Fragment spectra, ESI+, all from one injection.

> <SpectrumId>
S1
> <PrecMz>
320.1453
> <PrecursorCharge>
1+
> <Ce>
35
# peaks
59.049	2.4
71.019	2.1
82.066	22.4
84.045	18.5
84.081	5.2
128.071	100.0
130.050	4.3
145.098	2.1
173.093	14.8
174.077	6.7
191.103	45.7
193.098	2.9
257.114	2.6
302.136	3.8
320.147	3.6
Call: Assigned ions: 191.103 C7H15N2O4+, 128.071 C6H10NO2+, 84.045 C4H6NO+, 82.066 C5H8N+. Composition C12H22N3O7+; not identified further. Likely class: Carboxylic acids and derivatives. Retention time: 6.5 min.

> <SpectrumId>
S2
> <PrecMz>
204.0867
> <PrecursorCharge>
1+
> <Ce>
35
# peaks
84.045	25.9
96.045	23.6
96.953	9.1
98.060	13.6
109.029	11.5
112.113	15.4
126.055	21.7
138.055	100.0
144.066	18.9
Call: Peaks explained: 138.055 C7H8NO2+, 84.045 C4H6NO+. N-acetylglucosamine, C8H15NO6, [M+H-H2O]+, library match (level 2). SMILES CC(O)=NC1C(O)OC(CO)C(O)C1O Could also be N-Acetyl-D-Mannosamine (CC(=O)NC(C=O)C(O)C(O)C(O)CO). Retention time: 4.9 min.

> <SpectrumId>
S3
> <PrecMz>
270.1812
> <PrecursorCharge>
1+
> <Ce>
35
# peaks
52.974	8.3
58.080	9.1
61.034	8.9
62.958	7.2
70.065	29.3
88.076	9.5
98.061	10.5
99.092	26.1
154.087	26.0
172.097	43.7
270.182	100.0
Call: Assigned ions: 172.097 C8H14NO3+, 154.087 C8H12NO2+, 99.092 C5H11N2+, 70.065 C4H8N+. Ion C13H24N3O3+, likely [M+H]+ of C13H23N3O3; structure open. Retention time: 6.3 min.

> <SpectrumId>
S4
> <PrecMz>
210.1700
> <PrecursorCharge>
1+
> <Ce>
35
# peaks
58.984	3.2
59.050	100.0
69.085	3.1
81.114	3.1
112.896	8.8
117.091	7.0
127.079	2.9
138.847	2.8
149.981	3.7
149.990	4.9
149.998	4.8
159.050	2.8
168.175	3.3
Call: Composition C9H24NO4+; not identified further. Another ion of the same compound would help confirm this. Retention time: 8.1 min.

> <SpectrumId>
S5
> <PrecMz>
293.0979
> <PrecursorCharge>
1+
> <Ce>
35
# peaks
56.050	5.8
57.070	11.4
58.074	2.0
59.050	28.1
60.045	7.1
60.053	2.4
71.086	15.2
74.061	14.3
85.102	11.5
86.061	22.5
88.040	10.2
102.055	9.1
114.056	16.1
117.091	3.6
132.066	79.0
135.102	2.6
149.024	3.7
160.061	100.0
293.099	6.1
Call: Assigned ions: 160.061 C6H10NO4+, 132.066 C5H10NO3+, 114.056 C5H8NO2+, 86.061 C4H8NO+, 71.086 C5H11+, 59.050 C3H7O+. C10H16N2O8, seen as [M+H]+; assigned to EDTA, O=C(O)CN(CCN(CC(=O)O)CC(=O)O)CC(=O)O. Likely class: Carboxylic acids and derivatives. Retention time: 6.4 min.
Structure candidates for C10H16N2O8 [M+H]+, most likely first: EDTA, O=C(O)CN(CCN(CC(=O)O)CC(=O)O)CC(=O)O, p=0.92 | not listed, p=0.08

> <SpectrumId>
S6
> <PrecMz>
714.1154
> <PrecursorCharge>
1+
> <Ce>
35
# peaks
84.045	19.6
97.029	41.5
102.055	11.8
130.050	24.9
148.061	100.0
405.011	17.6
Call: Main product ions: 148.061 C5H10NO4+, 130.050 C5H8NO3+, 97.029 C5H5O2+, 84.045 C4H6NO+. The ion is best explained as C28H28NO21+. Retention time: 6.1 min.

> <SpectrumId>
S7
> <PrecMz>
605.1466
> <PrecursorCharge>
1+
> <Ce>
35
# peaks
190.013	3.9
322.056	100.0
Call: Composition C20H26KN10O10+; not identified further. Another ion of the same compound would help confirm this. Retention time: 4.7 min.

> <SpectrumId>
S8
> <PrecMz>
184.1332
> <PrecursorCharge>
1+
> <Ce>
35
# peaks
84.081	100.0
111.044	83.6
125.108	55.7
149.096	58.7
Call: Peaks explained: 111.044 C6H7O2+, 84.081 C5H10N+. Composition C10H18NO2+; not identified further. Retention time: 5.1 min.

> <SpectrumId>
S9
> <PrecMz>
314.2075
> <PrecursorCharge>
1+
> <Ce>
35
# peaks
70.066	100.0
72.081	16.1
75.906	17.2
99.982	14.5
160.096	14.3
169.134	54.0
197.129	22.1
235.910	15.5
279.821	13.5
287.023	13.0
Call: Peaks explained: 197.129 C10H17N2O2+, 169.134 C9H17N2O+, 70.066 C4H8N+. Ion C15H28N3O4+, likely [M+H]+ of C15H27N3O4; structure open. Retention time: 5.2 min.
Structure candidates for C15H27N3O4 [M+H]+, most likely first: Pro-Val-Val, CC(C)C(NC(=O)C(NC(=O)C1CCCN1)C(C)C)C(=O)O, p=0.48 | not listed, p=0.52

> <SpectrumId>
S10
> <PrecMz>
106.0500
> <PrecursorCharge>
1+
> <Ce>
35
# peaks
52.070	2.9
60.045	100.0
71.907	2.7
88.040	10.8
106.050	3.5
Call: Ion C3H8NO3+, likely [M+H]+ of C3H7NO3; structure open. Likely class: Carboxylic acids and derivatives. Retention time: 6.4 min.
Structure candidates for C3H7NO3 [M+H]+, most likely first: SERINE, NC(CO)C(=O)O, p=0.43 | 1-amino-1,3-dihydroxypropan-2-one, NC(O)C(=O)CO, p=0.07 | Isoserine, NCC(O)C(=O)O, p=0.04 | not listed, p=0.46

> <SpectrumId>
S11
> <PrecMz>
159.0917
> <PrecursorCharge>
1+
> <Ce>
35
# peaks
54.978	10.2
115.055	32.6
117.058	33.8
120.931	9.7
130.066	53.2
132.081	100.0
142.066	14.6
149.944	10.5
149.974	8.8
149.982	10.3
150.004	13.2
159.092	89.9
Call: Fragment formulas: 142.066 C10H8N+, 132.081 C9H10N+, 130.066 C9H8N+, 115.055 C9H7+. Ion C10H11N2+, likely [M+H]+ of C10H10N2; structure open. Retention time: 4.8 min.
Structure candidates for C10H10N2 [M+H]+, most likely first: 1,2,3,4-tetrahydropyrrolo[2,3-b]indole, c1ccc2c3c([nH]c2c1)NCC3, p=0.14 | not listed, p=0.86

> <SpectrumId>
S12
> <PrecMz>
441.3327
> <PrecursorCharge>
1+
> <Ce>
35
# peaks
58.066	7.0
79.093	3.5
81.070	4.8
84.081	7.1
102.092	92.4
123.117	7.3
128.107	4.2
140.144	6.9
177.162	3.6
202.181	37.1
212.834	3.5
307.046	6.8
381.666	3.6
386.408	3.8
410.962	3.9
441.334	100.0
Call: Fragments: 202.181 C11H24NO2+, 140.144 C9H18N+, 123.117 C9H15+, 102.092 C5H12NO+, 84.081 C5H10N+, 58.066 C3H8N+. Ion formula probably C24H45N2O5+. Retention time: 3.4 min.

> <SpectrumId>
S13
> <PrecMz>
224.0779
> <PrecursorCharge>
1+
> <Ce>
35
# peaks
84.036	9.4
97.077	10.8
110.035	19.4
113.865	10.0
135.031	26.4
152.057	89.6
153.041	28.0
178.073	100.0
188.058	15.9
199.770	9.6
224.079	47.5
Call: Assigned ions: 178.073 C7H8N5O+, 153.041 C5H5N4O2+, 152.057 C5H6N5O+. Ion C8H10N5O3+, likely [M+H]+ of C8H9N5O3; structure open. Retention time: 3.6 min.
Structure candidates for C8H9N5O3 [M+H]+, most likely first: CC(O)C(=O)Nc1nc2nc[nH]c2c(=O)[nH]1 (in silico), p=0.09 | N2-Carboxyethyl-guanine, O=C(O)CCNc1nc2nc[nH]c2c(=O)[nH]1, p=0.06 | not listed, p=0.85

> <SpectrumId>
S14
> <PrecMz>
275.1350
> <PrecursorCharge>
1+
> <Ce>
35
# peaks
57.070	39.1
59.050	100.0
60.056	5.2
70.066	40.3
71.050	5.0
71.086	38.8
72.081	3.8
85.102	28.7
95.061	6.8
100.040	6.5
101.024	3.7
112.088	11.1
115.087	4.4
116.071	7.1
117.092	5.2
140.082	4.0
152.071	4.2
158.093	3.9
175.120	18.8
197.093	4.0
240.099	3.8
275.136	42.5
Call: Assigned ions: 70.066 C4H8N+, 59.050 C3H7O+, 57.070 C4H9+. Ion C10H19N4O5+, likely [M+H]+ of C10H18N4O5; structure open. Likely class: Carboxylic acids and derivatives. Retention time: 6.3 min.

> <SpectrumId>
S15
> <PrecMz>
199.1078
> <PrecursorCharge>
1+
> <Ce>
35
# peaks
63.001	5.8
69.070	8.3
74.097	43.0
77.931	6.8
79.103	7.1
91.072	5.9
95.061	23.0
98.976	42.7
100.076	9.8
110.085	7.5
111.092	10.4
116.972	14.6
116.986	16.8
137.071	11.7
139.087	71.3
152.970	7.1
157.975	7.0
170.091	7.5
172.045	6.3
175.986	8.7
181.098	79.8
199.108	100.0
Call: Main product ions: 181.098 C9H13N2O2+, 139.087 C7H11N2O+, 95.061 C5H7N2+, 74.097 C4H12N+. Composition C9H15N2O3+; not identified further. Retention time: 5.6 min.

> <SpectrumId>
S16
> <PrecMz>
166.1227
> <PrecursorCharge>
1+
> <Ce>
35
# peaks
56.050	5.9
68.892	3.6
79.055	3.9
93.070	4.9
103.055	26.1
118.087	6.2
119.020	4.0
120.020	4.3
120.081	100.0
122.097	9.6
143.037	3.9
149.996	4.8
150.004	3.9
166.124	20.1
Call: Composition C10H16NO+; not identified further. Retention time: 5.2 min.

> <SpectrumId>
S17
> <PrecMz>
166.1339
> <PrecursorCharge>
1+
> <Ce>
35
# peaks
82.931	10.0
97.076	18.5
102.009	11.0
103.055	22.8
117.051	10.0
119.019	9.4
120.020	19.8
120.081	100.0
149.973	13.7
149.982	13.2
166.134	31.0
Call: Fragment formulas: 120.081 C8H10N+, 97.076 C5H9N2+. Composition C9H16N3+; not identified further. Retention time: 5.8 min.

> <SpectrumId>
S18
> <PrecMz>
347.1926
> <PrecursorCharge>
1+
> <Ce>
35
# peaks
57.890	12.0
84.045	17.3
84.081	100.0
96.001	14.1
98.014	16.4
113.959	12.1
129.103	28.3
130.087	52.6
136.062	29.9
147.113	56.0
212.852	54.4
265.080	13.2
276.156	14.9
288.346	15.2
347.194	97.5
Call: Peaks explained: 276.156 C11H22N3O5+, 147.113 C6H15N2O2+, 130.087 C6H12NO2+, 129.103 C6H13N2O+, 84.081 C5H10N+, 84.045 C4H6NO+. Ion C14H27N4O6+, likely [M+H]+ of C14H26N4O6; structure open. Retention time: 6.8 min.

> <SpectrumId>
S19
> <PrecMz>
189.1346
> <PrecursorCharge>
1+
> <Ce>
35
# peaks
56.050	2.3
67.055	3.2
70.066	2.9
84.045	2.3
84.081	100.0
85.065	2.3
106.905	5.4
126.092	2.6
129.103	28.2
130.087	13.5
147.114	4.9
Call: Assigned ions: 147.114 C6H15N2O2+, 130.087 C6H12NO2+, 129.103 C6H13N2O+, 84.081 C5H10N+. Composition C7H17N4O2+; not identified further. Retention time: 6.3 min.

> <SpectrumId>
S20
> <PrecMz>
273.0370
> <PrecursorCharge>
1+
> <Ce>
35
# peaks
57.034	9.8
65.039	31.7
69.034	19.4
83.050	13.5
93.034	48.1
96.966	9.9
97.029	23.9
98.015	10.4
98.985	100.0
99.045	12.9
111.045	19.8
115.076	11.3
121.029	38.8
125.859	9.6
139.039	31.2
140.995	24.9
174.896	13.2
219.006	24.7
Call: Assigned ions: 98.985 H4O4P+, 93.034 C6H5O+. Level 3: related to the [M+H]+ ion of Glucose 6-phosphate, O=C(C(O)CO)C(O)C(O)COP(=O)(O)O, with +C (+12.0000 Da). That gives C7H13O9P ([M+H]+). The link is tentative. Retention time: 6.4 min.

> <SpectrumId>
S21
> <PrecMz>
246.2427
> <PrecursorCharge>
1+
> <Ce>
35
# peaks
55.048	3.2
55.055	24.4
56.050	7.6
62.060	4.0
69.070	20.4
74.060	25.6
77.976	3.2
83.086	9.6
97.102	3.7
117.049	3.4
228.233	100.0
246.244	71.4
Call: Main product ions: 228.233 C14H30NO+, 83.086 C6H11+, 74.060 C3H8NO+, 69.070 C5H9+, 62.060 C2H8NO+, 55.055 C4H7+. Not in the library, but it fragments like N-(10-hydroxy-10-methylundecyl)acetamide (CC(=O)NCCCCCCCCCC(C)(C)O) offset by +2.0157 = +H2. Likely C14H31NO2, observed as [M+H]+. Likely change: two more hydrogens (a reduced form). The link is tentative. Retention time: 3.5 min.

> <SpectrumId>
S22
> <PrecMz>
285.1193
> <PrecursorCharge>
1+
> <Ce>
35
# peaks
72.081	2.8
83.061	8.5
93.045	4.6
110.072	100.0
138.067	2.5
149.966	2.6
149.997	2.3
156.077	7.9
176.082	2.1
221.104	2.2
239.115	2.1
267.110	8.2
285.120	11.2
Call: Main product ions: 267.110 C11H15N4O4+, 156.077 C6H10N3O2+, 110.072 C5H8N3+, 83.061 C4H7N2+. Ion C11H17N4O5+, likely [M+H]+ of C11H16N4O5; structure open. Likely class: Carboxylic acids and derivatives. Retention time: 6.2 min.
Structure candidates for C11H16N4O5 [M+H]+, most likely first: Glutamylhistidine, NC(CCC(=O)O)C(=O)NC(Cc1c[nH]cn1)C(=O)O, p=0.22 | not listed, p=0.78

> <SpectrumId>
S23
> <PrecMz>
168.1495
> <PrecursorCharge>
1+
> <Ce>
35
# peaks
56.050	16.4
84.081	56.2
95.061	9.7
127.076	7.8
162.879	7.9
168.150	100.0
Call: Peaks explained: 95.061 C5H7N2+, 84.081 C5H10N+, 56.050 C3H6N+. Composition C9H18N3+; not identified further. Retention time: 6.8 min.

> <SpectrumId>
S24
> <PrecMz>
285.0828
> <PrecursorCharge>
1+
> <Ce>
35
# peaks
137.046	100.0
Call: Ion C10H13N4O6+, likely [M+H]+ of C10H12N4O6; structure open. Likely class: Purine nucleosides. Retention time: 3.6 min.
Structure candidates for C10H12N4O6 [M+H]+, most likely first: O=c1[nH]cnc2c1ncn2C1(O)OC(CO)C(O)C1O, p=0.25 | O=c1[nH]cnc2c1ncn2C1OC(C(O)O)C(O)C1O, p=0.07 | not listed, p=0.68

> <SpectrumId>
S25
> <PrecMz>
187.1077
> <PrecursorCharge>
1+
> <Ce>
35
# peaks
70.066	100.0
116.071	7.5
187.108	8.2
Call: Assigned ions: 116.071 C5H10NO2+, 70.066 C4H8N+. Ion C8H15N2O3+, likely [M+H]+ of C8H14N2O3; structure open. Likely class: Carboxylic acids and derivatives. Retention time: 6.1 min.
Structure candidates for C8H14N2O3 [M+H]+, most likely first: Alanyl-proline, CC(N)C(=O)N1CCCC1C(=O)O, p=0.48 | H-pro-ala-oh, CC(NC(=O)C1CCCN1)C(=O)O, p=0.05 | not listed, p=0.47

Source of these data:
Source: Vibrio cholerae
Instrument: Thermo Fusion Orbitrap
Study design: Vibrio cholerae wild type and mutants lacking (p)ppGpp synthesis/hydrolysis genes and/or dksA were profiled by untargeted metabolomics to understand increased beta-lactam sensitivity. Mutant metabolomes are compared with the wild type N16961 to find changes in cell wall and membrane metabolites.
Strain: N16961 background
Material: bacterial cells
Method: hilic pos
Sample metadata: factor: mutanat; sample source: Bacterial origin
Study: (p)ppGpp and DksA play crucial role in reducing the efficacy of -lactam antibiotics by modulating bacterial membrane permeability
